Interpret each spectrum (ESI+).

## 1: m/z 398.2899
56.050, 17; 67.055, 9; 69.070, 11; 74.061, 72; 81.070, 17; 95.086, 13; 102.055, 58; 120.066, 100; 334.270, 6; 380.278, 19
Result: C22H40NO5+; most likely C22H39NO5 as [M+H]+. No structure assigned. Likely class: Carboxylic acids and derivatives. (p = 0.80). Observed at 279 s.
Annotated peaks: m/z 120.066 C4H10NO3+ | m/z 102.055 C4H8NO2+ | m/z 95.086 C7H11+ | m/z 81.070 C6H9+ | m/z 74.061 C3H8NO+ | m/z 69.070 C5H9+ | m/z 67.055 C5H7+ | m/z 56.050 C3H6N+

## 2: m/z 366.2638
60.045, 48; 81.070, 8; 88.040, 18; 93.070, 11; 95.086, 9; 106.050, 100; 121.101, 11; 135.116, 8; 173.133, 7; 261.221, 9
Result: C21H36NO4+; most likely C21H35NO4 as [M+H]+. No structure assigned. Likely class: Carboxylic acids and derivatives. (p = 0.98). Observed at 288 s.
Annotated peaks: m/z 173.133 C13H17+ | m/z 135.116 C10H15+ | m/z 121.101 C9H13+ | m/z 106.050 C3H8NO3+ | m/z 95.086 C7H11+ | m/z 93.070 C7H9+ | m/z 88.040 C3H6NO2+ | m/z 81.070 C6H9+ | m/z 60.045 C2H6NO+

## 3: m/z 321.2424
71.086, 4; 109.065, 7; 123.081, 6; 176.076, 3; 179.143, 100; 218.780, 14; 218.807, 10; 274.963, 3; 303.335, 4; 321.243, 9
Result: The ion is C20H33O3+. (p = 0.94). Observed at 301 s.
Annotated peaks: m/z 321.243 C20H33O3+ (precursor) | m/z 179.143 C12H19O+ | m/z 123.081 C8H11O+ | m/z 109.065 C7H9O+

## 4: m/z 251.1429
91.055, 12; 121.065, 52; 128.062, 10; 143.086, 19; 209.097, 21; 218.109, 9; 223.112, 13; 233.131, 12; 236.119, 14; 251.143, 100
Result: The ion is C18H19O+. (p = 0.99). Observed at 309 s.
Annotated peaks: m/z 251.143 C18H19O+ (precursor) | m/z 236.119 C17H16O+• | m/z 223.112 C16H15O+ (C2H4 lost) | m/z 218.109 C17H14+• | m/z 209.097 C15H13O+ (C3H6 lost) | m/z 143.086 C11H11+ | m/z 128.062 C10H8+• | m/z 121.065 C8H9O+ | m/z 91.055 C7H7+

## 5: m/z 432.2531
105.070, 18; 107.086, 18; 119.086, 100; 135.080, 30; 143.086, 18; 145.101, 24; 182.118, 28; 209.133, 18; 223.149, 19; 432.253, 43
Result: The ion is C28H34NO3+. (p = 0.94). Observed at 310 s.
Annotated peaks: m/z 432.253 C28H34NO3+ (precursor) | m/z 223.149 C17H19+ | m/z 209.133 C16H17+ | m/z 182.118 C10H16NO2+ | m/z 145.101 C11H13+ | m/z 143.086 C11H11+ | m/z 135.080 C9H11O+ | m/z 119.086 C9H11+ | m/z 107.086 C8H11+ | m/z 105.070 C8H9+

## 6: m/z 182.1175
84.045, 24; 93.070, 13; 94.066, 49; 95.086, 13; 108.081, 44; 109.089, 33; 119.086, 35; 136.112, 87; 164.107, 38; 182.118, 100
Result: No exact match. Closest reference: 2-Hydroxy-N-phenylpropanamide, CC(O)C(=O)Nc1ccccc1 ([M+H]+ 166.0863), shifted by +16.0313 (+CH4). (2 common, 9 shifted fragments) Formula C10H15NO2, [M+H]+. The link is tentative. Observed at 314 s.
Annotated peaks: m/z 182.118 C10H16NO2+ (precursor) | m/z 164.107 C10H14NO+ (H2O lost) | m/z 136.112 C9H14N+ (CH2O2 lost) | m/z 119.086 C9H11+ (CH5NO2 lost) | m/z 108.081 C7H10N+ (C3H6O2 lost) | m/z 95.086 C7H11+ (C3H5NO2 lost) | m/z 94.066 C6H8N+ (C4H8O2 lost) | m/z 93.070 C7H9+ (C3H7NO2 lost)

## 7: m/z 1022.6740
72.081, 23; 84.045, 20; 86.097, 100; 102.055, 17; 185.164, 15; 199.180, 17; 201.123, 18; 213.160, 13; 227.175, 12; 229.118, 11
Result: C52H92N7O13+; most likely C52H91N7O13 as [M+H]+. No structure assigned. Likely class: Peptidomimetics. (p = 0.97). Observed at 374 s.
Annotated peaks: m/z 229.118 C10H17N2O4+ | m/z 227.175 C12H23N2O2+ | m/z 213.160 C11H21N2O2+ | m/z 201.123 C9H17N2O3+ | m/z 199.180 C11H23N2O+ | m/z 185.164 C10H21N2O+ | m/z 102.055 C4H8NO2+ | m/z 86.097 C5H12N+ | m/z 84.045 C4H6NO+ | m/z 72.081 C4H10N+
Possible structures for C52H91N7O13 [M+H]+ (probability): 0.44 CC(C)CCCCCCCCCC1CC(=O)NC(CCC(=O)O)C(=O)NC(CC(C)C)C(=O)NC(CC(C)C)C(=O)NC(C(C)C)C(=O)NC(CC(=O)O)C(=O)NC(CC(C)C)C(=O)NC(C(C)C)C(=O)O1 | 0.12 CCC(C)CCCCCCCCC1CC(=O)NC(CCC(=O)O)C(=O)NC(CC(C)C)C(=O)NC(CC(C)C)C(=O)NC(C(C)C)C(=O)NC(CC(=O)O)C(=O)NC(CC(C)C)C(=O)NC(C(C)C)C(=O)O1 | 0.04 CCCCCCCCCCCCCC1OC(=O)C(CC(C)C)NC(=O)C(CC(C)C)NC(=O)C(CC(=O)O)NC(=O)C(C(C)C)NC(=O)C(CC(C)C)NC(=O)C(C(C)C)NC(=O)C(CCC(=O)O)NC1=O | 0.40 not listed

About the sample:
Organisms in the study include: Botrytis cinerea, Bacillus subtilis
Mass spectrometer: Q Exactive HF
Run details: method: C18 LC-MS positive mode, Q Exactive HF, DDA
Project: Botrytis-Bacillus - Interaction
